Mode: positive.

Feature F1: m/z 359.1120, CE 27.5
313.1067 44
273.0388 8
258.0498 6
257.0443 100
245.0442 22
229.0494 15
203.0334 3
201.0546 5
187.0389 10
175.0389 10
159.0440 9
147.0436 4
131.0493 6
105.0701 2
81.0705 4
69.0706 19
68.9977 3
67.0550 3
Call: The ion is C19H19O7+.
Peak formulas, by exact mass: 313.1067 C18H17O5+ loss of CH2O2; 273.0388 C14H9O6+ loss of C5H10O; 257.0443 C14H9O5+; 245.0442 C13H9O5+; 229.0494 C13H9O4+; 201.0546 C12H9O3+; 187.0389 C11H7O3+; 175.0389 C10H7O3+; 159.0440 C10H7O2+; 131.0493 C9H7O+; 69.0706 C5H9+

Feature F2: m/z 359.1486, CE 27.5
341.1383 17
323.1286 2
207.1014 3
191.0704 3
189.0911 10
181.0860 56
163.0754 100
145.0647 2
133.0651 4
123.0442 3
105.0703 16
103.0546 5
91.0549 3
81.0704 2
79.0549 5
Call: Ion C20H23O6+, likely [M+H]+ of C20H22O6; structure open.
Peak formulas, by exact mass: 341.1383 C20H21O5+ loss of H2O; 189.0911 C12H13O2+; 181.0860 C10H13O3+; 163.0754 C10H11O2+; 105.0703 C8H9+; 103.0546 C8H7+; 79.0549 C6H7+

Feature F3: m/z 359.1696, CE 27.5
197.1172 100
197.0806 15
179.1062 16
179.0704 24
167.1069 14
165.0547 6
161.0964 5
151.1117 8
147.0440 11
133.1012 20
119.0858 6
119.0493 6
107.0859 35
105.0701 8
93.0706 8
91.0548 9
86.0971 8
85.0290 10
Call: Ion C17H27O8+, likely [M+H]+ of C17H26O8; structure open.
Peak formulas, by exact mass: 197.1172 C11H17O3+; 197.0806 C10H13O4+; 179.1062 C11H15O2+; 179.0704 C10H11O3+; 167.1069 C10H15O2+; 165.0547 C9H9O3+; 161.0964 C11H13O+; 151.1117 C10H15O+; 147.0440 C9H7O2+; 133.1012 C10H13+; 119.0858 C9H11+; 119.0493 C8H7O+; 107.0859 C8H11+; 105.0701 C8H9+; 93.0706 C7H9+; 91.0548 C7H7+; 85.0290 C4H5O2+

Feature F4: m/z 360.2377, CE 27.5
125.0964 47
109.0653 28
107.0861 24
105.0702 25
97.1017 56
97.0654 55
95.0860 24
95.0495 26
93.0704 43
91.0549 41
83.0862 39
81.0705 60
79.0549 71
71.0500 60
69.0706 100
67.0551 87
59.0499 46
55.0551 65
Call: Ion C18H34NO6+, likely [M+NH4]+ of C18H30O6; structure open.
Peak formulas, by exact mass: 125.0964 C8H13O+; 109.0653 C7H9O+; 107.0861 C8H11+; 105.0702 C8H9+; 97.1017 C7H13+; 97.0654 C6H9O+; 95.0860 C7H11+; 95.0495 C6H7O+; 93.0704 C7H9+; 91.0549 C7H7+; 83.0862 C6H11+; 81.0705 C6H9+; 79.0549 C6H7+; 71.0500 C4H7O+; 69.0706 C5H9+; 67.0551 C5H7+; 59.0499 C3H7O+; 55.0551 C4H7+

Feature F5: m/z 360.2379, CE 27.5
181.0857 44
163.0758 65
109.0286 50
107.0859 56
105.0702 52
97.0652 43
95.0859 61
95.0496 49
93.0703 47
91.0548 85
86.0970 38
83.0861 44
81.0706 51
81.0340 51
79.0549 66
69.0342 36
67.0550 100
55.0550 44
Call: The ion is C18H34NO6+.
Peak formulas, by exact mass: 181.0857 C10H13O3+; 163.0758 C10H11O2+; 109.0286 C6H5O2+; 107.0859 C8H11+; 105.0702 C8H9+; 97.0652 C6H9O+; 95.0859 C7H11+; 95.0496 C6H7O+; 93.0703 C7H9+; 91.0548 C7H7+; 83.0861 C6H11+; 81.0706 C6H9+; 81.0340 C5H5O+; 79.0549 C6H7+; 69.0342 C4H5O+; 67.0550 C5H7+; 55.0550 C4H7+

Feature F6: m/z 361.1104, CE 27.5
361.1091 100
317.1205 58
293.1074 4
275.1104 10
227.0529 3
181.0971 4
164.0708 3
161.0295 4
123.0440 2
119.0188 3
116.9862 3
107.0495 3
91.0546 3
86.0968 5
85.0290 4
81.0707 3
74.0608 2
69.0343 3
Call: Ion C13H22NaO10+, likely [M+Na]+ of C13H22O10; structure open.
Peak formulas, by exact mass: 361.1091 C13H22NaO10+ (precursor); 317.1205 C12H22NaO8+ loss of CO2; 275.1104 C10H20NaO7+ loss of C3H2O3; 227.0529 C8H12NaO6+; 123.0440 C7H7O2+; 107.0495 C7H7O+; 91.0546 C7H7+; 85.0290 C4H5O2+; 81.0707 C6H9+; 69.0343 C4H5O+

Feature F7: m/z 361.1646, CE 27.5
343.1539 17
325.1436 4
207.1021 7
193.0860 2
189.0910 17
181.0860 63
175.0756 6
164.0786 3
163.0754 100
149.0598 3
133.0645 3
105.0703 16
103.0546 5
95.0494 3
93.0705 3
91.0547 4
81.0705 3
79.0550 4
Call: The ion is C20H25O6+.
Peak formulas, by exact mass: 343.1539 C20H23O5+ loss of H2O; 207.1021 C12H15O3+; 189.0910 C12H13O2+; 181.0860 C10H13O3+; 175.0756 C11H11O2+; 163.0754 C10H11O2+; 105.0703 C8H9+; 103.0546 C8H7+; 91.0547 C7H7+; 79.0550 C6H7+

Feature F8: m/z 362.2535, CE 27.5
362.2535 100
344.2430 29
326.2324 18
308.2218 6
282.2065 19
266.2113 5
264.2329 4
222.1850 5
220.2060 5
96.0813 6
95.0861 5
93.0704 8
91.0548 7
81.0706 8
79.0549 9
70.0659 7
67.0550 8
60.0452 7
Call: Best ion formula, uncertain: C18H36NO6+.
Peak formulas, by exact mass: 362.2535 C18H36NO6+ (precursor); 344.2430 C18H34NO5+ loss of H2O; 326.2324 C18H32NO4+ loss of 2 H2O; 308.2218 C18H30NO3+ loss of 3 H2O; 282.2065 C16H28NO3+ loss of C2H8O3; 266.2113 C16H28NO2+ loss of C2H8O4; 264.2329 C17H30NO+ loss of CH6O5; 220.2060 C15H26N+; 96.0813 C6H10N+; 95.0861 C7H11+; 93.0704 C7H9+; 91.0548 C7H7+; 81.0706 C6H9+; 79.0549 C6H7+; 70.0659 C4H8N+; 67.0550 C5H7+; 60.0452 C2H6NO+
Candidates for C18H35NO6 [M+H]+, with the chance of each: Broussonetine E, O=C(CCCO)CCCCCCCCC(O)C1NC(CO)C(O)C1O: 0.07; Broussonetine F, O=C(CCCCO)CCCCCCCC(O)C1NC(CO)C(O)C1O: 0.06; other: 0.87

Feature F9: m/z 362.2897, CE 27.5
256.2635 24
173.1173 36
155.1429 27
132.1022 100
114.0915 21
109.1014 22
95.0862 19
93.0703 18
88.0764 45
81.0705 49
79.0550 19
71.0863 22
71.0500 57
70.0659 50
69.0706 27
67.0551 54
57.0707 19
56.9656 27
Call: The ion is C19H40NO5+.
Peak formulas, by exact mass: 256.2635 C16H34NO+; 173.1173 C9H17O3+; 155.1429 C10H19O+; 109.1014 C8H13+; 95.0862 C7H11+; 93.0703 C7H9+; 81.0705 C6H9+; 79.0550 C6H7+; 71.0863 C5H11+; 71.0500 C4H7O+; 69.0706 C5H9+; 67.0551 C5H7+; 57.0707 C4H9+

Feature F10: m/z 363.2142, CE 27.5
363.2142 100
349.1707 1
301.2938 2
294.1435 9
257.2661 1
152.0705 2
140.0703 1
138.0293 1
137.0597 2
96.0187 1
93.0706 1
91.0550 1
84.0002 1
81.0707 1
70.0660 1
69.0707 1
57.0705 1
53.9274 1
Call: Unassigned.

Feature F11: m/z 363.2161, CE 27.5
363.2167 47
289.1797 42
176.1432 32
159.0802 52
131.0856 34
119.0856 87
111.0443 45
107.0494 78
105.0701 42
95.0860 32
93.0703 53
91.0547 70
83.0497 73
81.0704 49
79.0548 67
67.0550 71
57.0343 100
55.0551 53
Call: The ion is C21H31O5+.
Peak formulas, by exact mass: 363.2167 C21H31O5+ (precursor); 289.1797 C18H25O3+ loss of C3H6O2; 159.0802 C11H11O+; 131.0856 C10H11+; 119.0856 C9H11+; 111.0443 C6H7O2+; 107.0494 C7H7O+; 105.0701 C8H9+; 95.0860 C7H11+; 93.0703 C7H9+; 91.0547 C7H7+; 83.0497 C5H7O+; 81.0704 C6H9+; 79.0548 C6H7+; 67.0550 C5H7+; 57.0343 C3H5O+; 55.0551 C4H7+

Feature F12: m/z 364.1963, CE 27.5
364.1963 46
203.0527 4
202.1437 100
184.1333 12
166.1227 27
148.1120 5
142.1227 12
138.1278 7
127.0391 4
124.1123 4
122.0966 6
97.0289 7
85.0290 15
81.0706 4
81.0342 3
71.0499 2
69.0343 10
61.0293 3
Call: Ion C16H30NO8+, likely [M+H]+ of C16H29NO8; structure open.
Peak formulas, by exact mass: 364.1963 C16H30NO8+ (precursor); 202.1437 C10H20NO3+; 184.1333 C10H18NO2+; 166.1227 C10H16NO+; 148.1120 C10H14N+; 142.1227 C8H16NO+; 138.1278 C9H16N+; 124.1123 C8H14N+; 122.0966 C8H12N+; 97.0289 C5H5O2+; 85.0290 C4H5O2+; 81.0706 C6H9+; 69.0343 C4H5O+

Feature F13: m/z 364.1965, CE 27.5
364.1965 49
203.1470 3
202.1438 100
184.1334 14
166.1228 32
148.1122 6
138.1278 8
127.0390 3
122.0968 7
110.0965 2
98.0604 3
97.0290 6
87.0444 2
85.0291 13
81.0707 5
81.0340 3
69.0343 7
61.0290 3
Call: Ion C16H30NO8+, likely [M+H]+ of C16H29NO8; structure open.
Peak formulas, by exact mass: 364.1965 C16H30NO8+ (precursor); 202.1438 C10H20NO3+; 184.1334 C10H18NO2+; 166.1228 C10H16NO+; 148.1122 C10H14N+; 138.1278 C9H16N+; 122.0968 C8H12N+; 97.0290 C5H5O2+; 85.0291 C4H5O2+; 81.0707 C6H9+; 69.0343 C4H5O+

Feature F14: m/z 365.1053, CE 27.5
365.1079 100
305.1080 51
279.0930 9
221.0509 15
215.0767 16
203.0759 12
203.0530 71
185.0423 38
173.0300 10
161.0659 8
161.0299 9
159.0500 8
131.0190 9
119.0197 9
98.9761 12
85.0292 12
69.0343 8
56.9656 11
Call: The ion is C12H22NaO11+.
Peak formulas, by exact mass: 365.1079 C12H22NaO11+ (precursor); 305.1080 C9H21O11+ loss of C3HNa; 215.0767 C6H15O8+; 203.0530 C6H12NaO6+; 185.0423 C6H10NaO5+; 173.0300 C3H9O8+; 85.0292 C4H5O2+; 69.0343 C4H5O+

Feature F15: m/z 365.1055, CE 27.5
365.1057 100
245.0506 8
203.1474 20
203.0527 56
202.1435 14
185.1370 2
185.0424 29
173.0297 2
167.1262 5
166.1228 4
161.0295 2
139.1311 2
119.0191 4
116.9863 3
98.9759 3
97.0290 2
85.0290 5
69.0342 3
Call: The ion is C12H22NaO11+.
Peak formulas, by exact mass: 365.1057 C12H22NaO11+ (precursor); 245.0506 C6H13O10+; 203.0527 C6H12NaO6+; 185.0424 C6H10NaO5+; 97.0290 C5H5O2+; 85.0290 C4H5O2+; 69.0342 C4H5O+

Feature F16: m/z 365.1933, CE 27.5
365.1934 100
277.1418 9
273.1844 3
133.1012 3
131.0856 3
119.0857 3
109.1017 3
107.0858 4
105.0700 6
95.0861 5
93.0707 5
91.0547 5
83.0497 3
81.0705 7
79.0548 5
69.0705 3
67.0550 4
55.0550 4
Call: Ion C18H30NaO6+, likely [M+Na]+ of C18H30O6; structure open.
Peak formulas, by exact mass: 365.1934 C18H30NaO6+ (precursor); 277.1418 C14H22NaO4+ loss of C4H8O2; 273.1844 C18H25O2+ loss of H5NaO4; 133.1012 C10H13+; 131.0856 C10H11+; 119.0857 C9H11+; 109.1017 C8H13+; 107.0858 C8H11+; 105.0700 C8H9+; 95.0861 C7H11+; 93.0707 C7H9+; 91.0547 C7H7+; 83.0497 C5H7O+; 81.0705 C6H9+; 79.0548 C6H7+; 69.0705 C5H9+; 67.0550 C5H7+; 55.0550 C4H7+

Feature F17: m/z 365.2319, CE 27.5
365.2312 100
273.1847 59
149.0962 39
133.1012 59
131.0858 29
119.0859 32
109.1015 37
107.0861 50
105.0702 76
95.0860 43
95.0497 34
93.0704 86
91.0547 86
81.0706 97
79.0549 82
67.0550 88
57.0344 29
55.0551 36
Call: The ion is C21H33O5+.
Peak formulas, by exact mass: 365.2312 C21H33O5+ (precursor); 273.1847 C18H25O2+ loss of C3H8O3; 149.0962 C10H13O+; 133.1012 C10H13+; 131.0858 C10H11+; 119.0859 C9H11+; 109.1015 C8H13+; 107.0861 C8H11+; 105.0702 C8H9+; 95.0860 C7H11+; 95.0497 C6H7O+; 93.0704 C7H9+; 91.0547 C7H7+; 81.0706 C6H9+; 79.0549 C6H7+; 67.0550 C5H7+; 57.0344 C3H5O+; 55.0551 C4H7+

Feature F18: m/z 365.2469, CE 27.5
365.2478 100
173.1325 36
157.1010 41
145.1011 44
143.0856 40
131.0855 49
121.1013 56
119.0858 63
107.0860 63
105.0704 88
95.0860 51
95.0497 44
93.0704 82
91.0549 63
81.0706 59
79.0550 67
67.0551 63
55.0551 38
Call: The ion is C25H33O2+.
Peak formulas, by exact mass: 365.2478 C25H33O2+ (precursor); 173.1325 C13H17+; 157.1010 C12H13+; 145.1011 C11H13+; 143.0856 C11H11+; 131.0855 C10H11+; 121.1013 C9H13+; 119.0858 C9H11+; 107.0860 C8H11+; 105.0704 C8H9+; 95.0860 C7H11+; 95.0497 C6H7O+; 93.0704 C7H9+; 91.0549 C7H7+; 81.0706 C6H9+; 79.0550 C6H7+; 67.0551 C5H7+; 55.0551 C4H7+

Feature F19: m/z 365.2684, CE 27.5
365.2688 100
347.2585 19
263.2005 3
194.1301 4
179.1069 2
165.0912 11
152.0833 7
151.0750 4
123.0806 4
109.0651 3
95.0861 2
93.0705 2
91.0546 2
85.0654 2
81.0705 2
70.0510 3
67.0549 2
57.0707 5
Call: The ion is C22H37O4+.
Peak formulas, by exact mass: 365.2688 C22H37O4+ (precursor); 347.2585 C22H35O3+ loss of H2O; 263.2005 C17H27O2+; 194.1301 C12H18O2+•; 179.1069 C11H15O2+; 165.0912 C10H13O2+; 152.0833 C9H12O2+•; 151.0750 C9H11O2+; 123.0806 C8H11O+; 109.0651 C7H9O+; 95.0861 C7H11+; 93.0705 C7H9+; 91.0546 C7H7+; 85.0654 C5H9O+; 81.0705 C6H9+; 67.0549 C5H7+; 57.0707 C4H9+

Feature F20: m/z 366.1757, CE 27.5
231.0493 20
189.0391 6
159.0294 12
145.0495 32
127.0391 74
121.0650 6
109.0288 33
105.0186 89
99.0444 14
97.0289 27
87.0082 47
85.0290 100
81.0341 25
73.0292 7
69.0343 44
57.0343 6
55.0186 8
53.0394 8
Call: Ion C15H28NO9+, likely [M+NH4]+ of C15H24O9; structure open.
Peak formulas, by exact mass: 189.0391 C7H9O6+; 159.0294 C6H7O5+; 145.0495 C6H9O4+; 127.0391 C6H7O3+; 121.0650 C8H9O+; 109.0288 C6H5O2+; 105.0186 C3H5O4+; 99.0444 C5H7O2+; 97.0289 C5H5O2+; 87.0082 C3H3O3+; 85.0290 C4H5O2+; 81.0341 C5H5O+; 73.0292 C3H5O2+; 69.0343 C4H5O+; 57.0343 C3H5O+; 55.0186 C3H3O+; 53.0394 C4H5+
Candidates for C15H24O9 [M+NH4]+, with the chance of each: CCC=CCCOC1OC(COC(=O)CC(=O)O)C(O)C(O)C1O: 0.43; other: 0.57

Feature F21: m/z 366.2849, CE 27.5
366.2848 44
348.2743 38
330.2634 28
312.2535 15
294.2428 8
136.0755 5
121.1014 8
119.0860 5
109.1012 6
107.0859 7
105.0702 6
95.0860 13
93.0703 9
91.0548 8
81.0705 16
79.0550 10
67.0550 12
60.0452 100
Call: Ion C18H40NO6+, likely [M+H]+ of C18H39NO6; structure open.
Peak formulas, by exact mass: 366.2848 C18H40NO6+ (precursor); 348.2743 C18H38NO5+ loss of H2O; 330.2634 C18H36NO4+ loss of 2 H2O; 312.2535 C18H34NO3+ loss of 3 H2O; 294.2428 C18H32NO2+ loss of H8O4; 136.0755 C8H10NO+; 121.1014 C9H13+; 119.0860 C9H11+; 109.1012 C8H13+; 107.0859 C8H11+; 105.0702 C8H9+; 95.0860 C7H11+; 93.0703 C7H9+; 91.0548 C7H7+; 81.0705 C6H9+; 79.0550 C6H7+; 67.0550 C5H7+; 60.0452 C2H6NO+

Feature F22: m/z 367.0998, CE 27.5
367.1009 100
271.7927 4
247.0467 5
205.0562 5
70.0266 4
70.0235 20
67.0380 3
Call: No annotation.

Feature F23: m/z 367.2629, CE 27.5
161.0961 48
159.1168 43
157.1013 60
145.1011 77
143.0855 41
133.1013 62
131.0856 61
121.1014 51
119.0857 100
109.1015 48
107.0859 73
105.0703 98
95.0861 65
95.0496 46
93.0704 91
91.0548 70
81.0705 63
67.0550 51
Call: The ion is C25H35O2+.
Peak formulas, by exact mass: 161.0961 C11H13O+; 159.1168 C12H15+; 157.1013 C12H13+; 145.1011 C11H13+; 143.0855 C11H11+; 133.1013 C10H13+; 131.0856 C10H11+; 121.1014 C9H13+; 119.0857 C9H11+; 109.1015 C8H13+; 107.0859 C8H11+; 105.0703 C8H9+; 95.0861 C7H11+; 95.0496 C6H7O+; 93.0704 C7H9+; 91.0548 C7H7+; 81.0705 C6H9+; 67.0550 C5H7+
Candidates, with the chance of each: CC(C=O)=CC=CC=C(C)C=CC=C(C)C=CC1C(C)=CC(O)CC1(C)C as [M+H]+: 0.19; CC(C=O)=CC=CC=C(C)C=CC=C(C)C=CC1(O)C(C)(C)CCCC1(C)O as [M+H-H2O]+: 0.08; other: 0.73

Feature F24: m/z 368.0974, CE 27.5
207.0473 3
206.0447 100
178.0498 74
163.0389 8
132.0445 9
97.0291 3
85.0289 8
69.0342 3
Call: The ion is C16H18NO9+.
Peak formulas, by exact mass: 206.0447 C10H8NO4+; 178.0498 C9H8NO3+; 163.0389 C9H7O3+; 132.0445 C8H6NO+; 85.0289 C4H5O2+

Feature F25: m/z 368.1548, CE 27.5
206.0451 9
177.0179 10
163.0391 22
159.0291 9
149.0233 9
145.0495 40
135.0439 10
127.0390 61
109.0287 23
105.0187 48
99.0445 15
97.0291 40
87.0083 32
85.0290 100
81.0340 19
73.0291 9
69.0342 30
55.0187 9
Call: Ion C14H26NO10+, likely [M+NH4]+ of C14H22O10; structure open.
Peak formulas, by exact mass: 177.0179 C9H5O4+; 163.0391 C9H7O3+; 159.0291 C6H7O5+; 149.0233 C8H5O3+; 145.0495 C6H9O4+; 135.0439 C8H7O2+; 127.0390 C6H7O3+; 109.0287 C6H5O2+; 105.0187 C3H5O4+; 99.0445 C5H7O2+; 97.0291 C5H5O2+; 87.0083 C3H3O3+; 85.0290 C4H5O2+; 81.0340 C5H5O+; 73.0291 C3H5O2+; 69.0342 C4H5O+; 55.0187 C3H3O+

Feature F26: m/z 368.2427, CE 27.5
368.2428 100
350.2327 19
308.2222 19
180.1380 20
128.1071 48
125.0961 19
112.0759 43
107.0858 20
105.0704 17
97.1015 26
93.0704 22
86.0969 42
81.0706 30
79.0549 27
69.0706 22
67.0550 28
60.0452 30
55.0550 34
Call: The ion is C20H34NO5+.
Peak formulas, by exact mass: 368.2428 C20H34NO5+ (precursor); 350.2327 C20H32NO4+ loss of H2O; 308.2222 C18H30NO3+ loss of C2H4O2; 180.1380 C11H18NO+; 128.1071 C7H14NO+; 125.0961 C8H13O+; 112.0759 C6H10NO+; 107.0858 C8H11+; 105.0704 C8H9+; 97.1015 C7H13+; 93.0704 C7H9+; 86.0969 C5H12N+; 81.0706 C6H9+; 79.0549 C6H7+; 69.0706 C5H9+; 67.0550 C5H7+; 60.0452 C2H6NO+; 55.0550 C4H7+

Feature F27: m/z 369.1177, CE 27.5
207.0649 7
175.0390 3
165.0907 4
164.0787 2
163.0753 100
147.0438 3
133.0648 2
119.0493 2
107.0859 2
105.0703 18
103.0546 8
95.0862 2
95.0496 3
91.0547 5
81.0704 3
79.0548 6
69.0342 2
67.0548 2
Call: Best ion formula, uncertain: C17H21O9+.
Peak formulas, by exact mass: 207.0649 C11H11O4+; 165.0907 C10H13O2+; 163.0753 C10H11O2+; 105.0703 C8H9+; 103.0546 C8H7+; 91.0547 C7H7+; 79.0548 C6H7+

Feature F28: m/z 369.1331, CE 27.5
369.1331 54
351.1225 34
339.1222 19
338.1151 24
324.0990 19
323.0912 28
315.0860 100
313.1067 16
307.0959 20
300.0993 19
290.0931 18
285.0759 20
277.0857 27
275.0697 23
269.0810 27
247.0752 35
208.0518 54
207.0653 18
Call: The ion is C21H21O6+.
Peak formulas, by exact mass: 369.1331 C21H21O6+ (precursor); 351.1225 C21H19O5+ loss of H2O; 339.1222 C20H19O5+ loss of CH2O; 338.1151 C20H18O5+•; 324.0990 C19H16O5+•; 323.0912 C19H15O5+ loss of C2H6O; 315.0860 C17H15O6+ loss of C4H6; 313.1067 C18H17O5+ loss of C3H4O; 300.0993 C17H16O5+•; 285.0759 C16H13O5+ loss of C5H8O; 277.0857 C18H13O3+ loss of C3H8O3; 275.0697 C18H11O3+ loss of C3H10O3; 269.0810 C16H13O4+; 247.0752 C17H11O2+; 208.0518 C14H8O2+•; 207.0653 C11H11O4+

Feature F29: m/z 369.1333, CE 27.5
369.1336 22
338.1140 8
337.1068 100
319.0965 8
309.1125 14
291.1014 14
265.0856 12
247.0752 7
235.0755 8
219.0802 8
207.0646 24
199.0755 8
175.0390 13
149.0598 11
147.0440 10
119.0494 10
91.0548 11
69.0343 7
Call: The ion is C21H21O6+.
Peak formulas, by exact mass: 369.1336 C21H21O6+ (precursor); 337.1068 C20H17O5+ loss of CH4O; 319.0965 C20H15O4+ loss of CH6O2; 309.1125 C19H17O4+ loss of C2H4O2; 291.1014 C19H15O3+ loss of C2H6O3; 265.0856 C17H13O3+; 247.0752 C17H11O2+; 235.0755 C16H11O2+; 219.0802 C16H11O+; 207.0646 C11H11O4+; 199.0755 C13H11O2+; 175.0390 C10H7O3+; 149.0598 C9H9O2+; 147.0440 C9H7O2+; 119.0494 C8H7O+; 91.0548 C7H7+; 69.0343 C4H5O+

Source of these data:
Species named by the depositors: Morus alba
Mass spectrometer: Q Exactive
Title: Reference metabolome of Morus alba, several tissues, redundant spectra removed
